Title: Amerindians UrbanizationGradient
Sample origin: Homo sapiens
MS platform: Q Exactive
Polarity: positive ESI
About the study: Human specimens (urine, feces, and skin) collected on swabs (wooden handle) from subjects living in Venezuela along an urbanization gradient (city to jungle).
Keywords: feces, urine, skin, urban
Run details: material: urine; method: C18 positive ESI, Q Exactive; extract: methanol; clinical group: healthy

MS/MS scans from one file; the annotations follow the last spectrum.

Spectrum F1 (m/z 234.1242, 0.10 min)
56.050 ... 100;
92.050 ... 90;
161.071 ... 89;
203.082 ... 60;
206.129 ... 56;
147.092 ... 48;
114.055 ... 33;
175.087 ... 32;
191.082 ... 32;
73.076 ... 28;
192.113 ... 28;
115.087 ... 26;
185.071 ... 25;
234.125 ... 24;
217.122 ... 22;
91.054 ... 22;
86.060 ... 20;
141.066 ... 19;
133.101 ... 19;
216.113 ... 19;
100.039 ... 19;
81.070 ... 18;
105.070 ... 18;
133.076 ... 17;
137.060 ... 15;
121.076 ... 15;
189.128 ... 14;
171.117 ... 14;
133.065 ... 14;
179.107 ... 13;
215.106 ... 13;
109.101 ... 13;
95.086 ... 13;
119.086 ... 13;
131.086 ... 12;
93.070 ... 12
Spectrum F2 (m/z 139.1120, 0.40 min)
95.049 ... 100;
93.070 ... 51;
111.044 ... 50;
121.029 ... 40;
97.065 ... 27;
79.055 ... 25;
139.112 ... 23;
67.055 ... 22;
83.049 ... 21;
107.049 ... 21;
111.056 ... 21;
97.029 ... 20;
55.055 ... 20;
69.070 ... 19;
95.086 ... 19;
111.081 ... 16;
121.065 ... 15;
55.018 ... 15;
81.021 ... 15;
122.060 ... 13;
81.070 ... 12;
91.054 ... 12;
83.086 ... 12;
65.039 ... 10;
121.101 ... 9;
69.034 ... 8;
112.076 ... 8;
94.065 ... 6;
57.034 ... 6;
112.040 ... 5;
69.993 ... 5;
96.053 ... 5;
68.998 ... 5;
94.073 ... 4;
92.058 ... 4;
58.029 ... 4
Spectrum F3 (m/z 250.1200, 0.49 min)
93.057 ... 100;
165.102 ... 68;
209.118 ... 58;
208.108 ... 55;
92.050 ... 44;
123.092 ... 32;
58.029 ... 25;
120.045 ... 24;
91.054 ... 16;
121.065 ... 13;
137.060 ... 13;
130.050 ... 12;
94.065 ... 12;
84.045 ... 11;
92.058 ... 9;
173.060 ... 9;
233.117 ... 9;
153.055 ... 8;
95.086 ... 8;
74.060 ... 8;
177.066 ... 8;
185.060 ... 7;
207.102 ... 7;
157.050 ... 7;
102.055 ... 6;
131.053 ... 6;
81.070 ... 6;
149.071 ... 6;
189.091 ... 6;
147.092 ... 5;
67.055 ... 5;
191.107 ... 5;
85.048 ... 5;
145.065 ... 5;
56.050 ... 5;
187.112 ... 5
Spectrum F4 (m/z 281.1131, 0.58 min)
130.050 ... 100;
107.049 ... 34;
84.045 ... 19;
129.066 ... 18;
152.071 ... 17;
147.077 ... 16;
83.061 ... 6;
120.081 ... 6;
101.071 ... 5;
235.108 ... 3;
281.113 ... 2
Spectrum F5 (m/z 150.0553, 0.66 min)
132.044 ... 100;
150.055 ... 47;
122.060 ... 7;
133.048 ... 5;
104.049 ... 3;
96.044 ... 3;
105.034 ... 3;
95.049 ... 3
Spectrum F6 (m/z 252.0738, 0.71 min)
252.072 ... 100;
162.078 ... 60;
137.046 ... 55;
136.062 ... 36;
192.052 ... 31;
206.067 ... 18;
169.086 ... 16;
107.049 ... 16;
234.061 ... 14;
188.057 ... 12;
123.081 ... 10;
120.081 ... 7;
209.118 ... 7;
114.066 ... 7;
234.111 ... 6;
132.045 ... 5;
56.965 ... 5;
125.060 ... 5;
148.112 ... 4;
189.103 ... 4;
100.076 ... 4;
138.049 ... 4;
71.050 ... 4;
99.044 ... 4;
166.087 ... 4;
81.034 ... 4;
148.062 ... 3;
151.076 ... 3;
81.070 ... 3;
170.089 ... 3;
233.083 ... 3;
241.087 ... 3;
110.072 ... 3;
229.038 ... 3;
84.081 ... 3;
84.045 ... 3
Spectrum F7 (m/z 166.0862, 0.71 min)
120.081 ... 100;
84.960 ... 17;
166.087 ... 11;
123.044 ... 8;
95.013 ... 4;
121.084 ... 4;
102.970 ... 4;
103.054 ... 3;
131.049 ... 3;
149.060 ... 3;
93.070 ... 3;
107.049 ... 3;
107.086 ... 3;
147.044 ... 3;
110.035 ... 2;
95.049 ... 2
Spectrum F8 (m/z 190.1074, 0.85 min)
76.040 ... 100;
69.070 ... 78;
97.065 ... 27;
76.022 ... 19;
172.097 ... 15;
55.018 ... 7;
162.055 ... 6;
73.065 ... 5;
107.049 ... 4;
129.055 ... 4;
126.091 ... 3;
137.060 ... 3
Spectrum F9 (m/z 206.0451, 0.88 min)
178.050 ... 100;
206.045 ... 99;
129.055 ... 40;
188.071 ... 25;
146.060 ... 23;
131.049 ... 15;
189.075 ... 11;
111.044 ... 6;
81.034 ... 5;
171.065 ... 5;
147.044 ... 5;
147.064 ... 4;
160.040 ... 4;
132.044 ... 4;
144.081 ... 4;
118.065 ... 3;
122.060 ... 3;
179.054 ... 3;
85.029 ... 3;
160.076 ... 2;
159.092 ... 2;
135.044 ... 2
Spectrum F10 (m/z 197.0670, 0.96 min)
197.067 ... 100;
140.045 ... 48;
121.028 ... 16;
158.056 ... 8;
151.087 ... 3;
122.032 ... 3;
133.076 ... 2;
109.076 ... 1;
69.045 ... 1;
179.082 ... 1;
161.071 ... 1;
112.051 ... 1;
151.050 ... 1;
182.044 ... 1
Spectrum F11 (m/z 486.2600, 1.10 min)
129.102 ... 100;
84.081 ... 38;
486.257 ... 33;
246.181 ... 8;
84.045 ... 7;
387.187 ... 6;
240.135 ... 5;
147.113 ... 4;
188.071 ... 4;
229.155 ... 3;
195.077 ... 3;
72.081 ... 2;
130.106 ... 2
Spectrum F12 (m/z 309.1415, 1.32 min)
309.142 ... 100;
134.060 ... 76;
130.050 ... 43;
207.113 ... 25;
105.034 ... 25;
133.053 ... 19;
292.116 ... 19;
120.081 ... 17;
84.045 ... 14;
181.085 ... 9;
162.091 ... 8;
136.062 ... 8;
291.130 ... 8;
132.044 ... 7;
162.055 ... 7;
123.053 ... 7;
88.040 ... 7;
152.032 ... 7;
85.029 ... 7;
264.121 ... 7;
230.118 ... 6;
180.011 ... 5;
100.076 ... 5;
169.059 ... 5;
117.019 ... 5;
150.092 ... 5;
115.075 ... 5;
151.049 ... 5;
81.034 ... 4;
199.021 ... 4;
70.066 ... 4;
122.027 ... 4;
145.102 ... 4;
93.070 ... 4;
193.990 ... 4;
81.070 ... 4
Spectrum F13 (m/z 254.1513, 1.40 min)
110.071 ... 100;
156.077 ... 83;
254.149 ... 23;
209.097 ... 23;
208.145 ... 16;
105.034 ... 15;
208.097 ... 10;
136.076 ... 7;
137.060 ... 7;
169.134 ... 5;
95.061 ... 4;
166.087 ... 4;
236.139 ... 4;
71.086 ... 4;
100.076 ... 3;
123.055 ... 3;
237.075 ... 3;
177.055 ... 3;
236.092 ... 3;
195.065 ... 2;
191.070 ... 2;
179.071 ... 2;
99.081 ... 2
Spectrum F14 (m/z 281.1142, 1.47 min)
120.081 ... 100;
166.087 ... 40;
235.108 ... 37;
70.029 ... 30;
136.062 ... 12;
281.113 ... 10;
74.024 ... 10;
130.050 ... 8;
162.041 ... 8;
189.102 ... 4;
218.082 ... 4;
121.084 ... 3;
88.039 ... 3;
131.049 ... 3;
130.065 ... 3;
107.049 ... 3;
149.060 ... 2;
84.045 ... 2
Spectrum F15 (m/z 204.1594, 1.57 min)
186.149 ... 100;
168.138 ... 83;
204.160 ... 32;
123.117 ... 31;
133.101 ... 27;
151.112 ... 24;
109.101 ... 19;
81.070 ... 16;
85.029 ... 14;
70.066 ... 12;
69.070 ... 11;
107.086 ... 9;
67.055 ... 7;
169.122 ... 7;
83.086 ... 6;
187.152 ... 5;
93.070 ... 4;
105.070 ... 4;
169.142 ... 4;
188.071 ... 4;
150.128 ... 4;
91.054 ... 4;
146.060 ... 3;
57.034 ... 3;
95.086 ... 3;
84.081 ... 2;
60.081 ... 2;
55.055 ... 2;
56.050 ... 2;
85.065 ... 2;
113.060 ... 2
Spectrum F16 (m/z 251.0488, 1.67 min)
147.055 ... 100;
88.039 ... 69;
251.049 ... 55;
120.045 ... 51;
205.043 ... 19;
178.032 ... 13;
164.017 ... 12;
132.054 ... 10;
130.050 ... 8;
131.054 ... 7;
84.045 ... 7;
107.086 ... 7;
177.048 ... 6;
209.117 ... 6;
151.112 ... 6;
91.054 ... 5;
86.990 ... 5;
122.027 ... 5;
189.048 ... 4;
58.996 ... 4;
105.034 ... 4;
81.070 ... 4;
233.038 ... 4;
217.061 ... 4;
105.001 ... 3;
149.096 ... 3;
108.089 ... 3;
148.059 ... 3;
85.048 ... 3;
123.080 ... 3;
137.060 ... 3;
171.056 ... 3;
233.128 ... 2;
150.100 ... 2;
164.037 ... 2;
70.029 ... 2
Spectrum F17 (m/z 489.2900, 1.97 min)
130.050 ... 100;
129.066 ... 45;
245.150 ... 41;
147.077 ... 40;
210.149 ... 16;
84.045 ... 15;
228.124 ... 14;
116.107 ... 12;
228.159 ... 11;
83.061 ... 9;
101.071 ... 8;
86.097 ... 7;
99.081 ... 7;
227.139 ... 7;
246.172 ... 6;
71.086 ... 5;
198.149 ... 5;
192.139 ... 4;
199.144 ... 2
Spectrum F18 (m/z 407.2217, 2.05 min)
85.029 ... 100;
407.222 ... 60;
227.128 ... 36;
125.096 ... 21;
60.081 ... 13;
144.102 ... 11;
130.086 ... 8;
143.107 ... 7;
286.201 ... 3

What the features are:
F1 (234.1242): Ion formula probably C12H16N3O2+.
F2 (139.1120): The ion is C9H15O+.
F3 (250.1200): C12H16N3O3+; most likely C12H15N3O3 as [M+H]+. No structure assigned.
Ranked candidates for C12H15N3O3 [M+H]+: 2-(N-[acetyl(methyl)amino]anilino)-N-methyl-2-oxoacetamide, CNC(=O)C(=O)N(c1ccccc1)N(C)C(C)=O: 10%; not listed: 90%
F4 (281.1131): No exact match. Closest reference: Phenylacetylglutamine, NC(=O)CCC(NC(=O)Cc1ccccc1)C(=O)O ([M+H]+ 265.1183), shifted by +15.9949 (+O). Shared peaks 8, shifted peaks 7. Ion C13H17N2O5+, neutral C13H16N2O5. Suggests an extra oxygen (hydroxylated or oxidized form).
F5 (150.0553): Level 3: related to the [M+H]+ ion of 4-Aminophenylacetic acid, Nc1ccc(CC(=O)O)cc1, with -H2 (-2.0157 Da). (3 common, 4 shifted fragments) Likely C8H7NO2, observed as [M+H]+. The formula is firmer than the structure.
F6 (252.0738): C9H10N5O4+; most likely C9H9N5O4 as [M+H]+. No structure assigned. Class: Carboxylic acids and derivatives.
Ranked candidates for C9H9N5O4 [M+H]+: 2-(9H-purin-6-ylamino)butanedioic acid, O=C(O)CC(Nc1ncnc2[nH]cnc12)C(=O)O: 45%; O=C(O)CC(N=c1ncnc2[nH][nH]cc1-2)C(=O)O (in silico): 3%; not listed: 52%
F7 (166.0862): [M+H]+ of C9H11NO2. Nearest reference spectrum Phenylalanine, c1ccccc1CC(N)C(=O)O; the fit is partial, so an isomer is as likely.
F8 (190.1074): Level 3: related to the [M+H]+ ion of 3-hydroxynonanoyl glycine, CCCCCCC(O)CC(=O)NCC(=O)O, with -C3H6 (-42.0470 Da). (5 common, 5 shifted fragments) That gives C8H15NO4 ([M+H]+). The scaffold is a hypothesis.
F9 (206.0451): The ion is C10H8NO4+.
Ranked candidates for C10H7NO4 [M+H]+: xanthurenic acid, O=C(O)c1cc(O)c2cccc(O)c2n1: 30%; (8-hydroxy-4-oxo-1H-quinolin-2-yl) formate, O=COc1cc(=O)c2cccc(O)c2[nH]1: 6%; N-(7-hydroxy-2-oxochromen-3-yl)formamide, O=CNc1cc2ccc(O)cc2oc1=O (in silico): 3%; not listed: 61%
F10 (197.0670): The ion is C7H9N4O3+.
F11 (486.2600): The ion is C21H36N5O8+.
F12 (309.1415): C13H22N2NaO5+; most likely C13H22N2O5 as [M+Na]+. No structure assigned.
F13 (254.1513): Level 2: C12H19N3O3 | [M+H]+ | CCCCCC(=O)NC(Cc1c[nH]cn1)C(=O)O Isomers are not excluded.
F14 (281.1142): The ion is C13H17N2O5+.
F15 (204.1594): The ion is C10H22NO3+.
F16 (251.0488): Ion formula probably C11H11N2O3S+.
F17 (489.2900): The ion is C22H41N4O8+. Class: Carboxylic acids and derivatives.
Ranked candidates for C11H20N2O4 [2M+H]+: hexanoylglutamine, CCCCCC(=O)NC(CCC(N)=O)C(=O)O: 30%; isocaproylglutamine, CC(C)CCC(=O)NC(CCC(N)=O)C(=O)O: 4%; not listed: 66%
F18 (407.2217): C18H35N2O6S+; most likely C18H34N2O6S as [M+H]+. No structure assigned.
Ranked candidates for C18H34N2O6S [M+H]+: CCCCCC(CC(=O)OC(CC(=O)[O-])C[N+](C)(C)C)SCC(N)C(=O)O (in silico): 19%; not listed: 81%
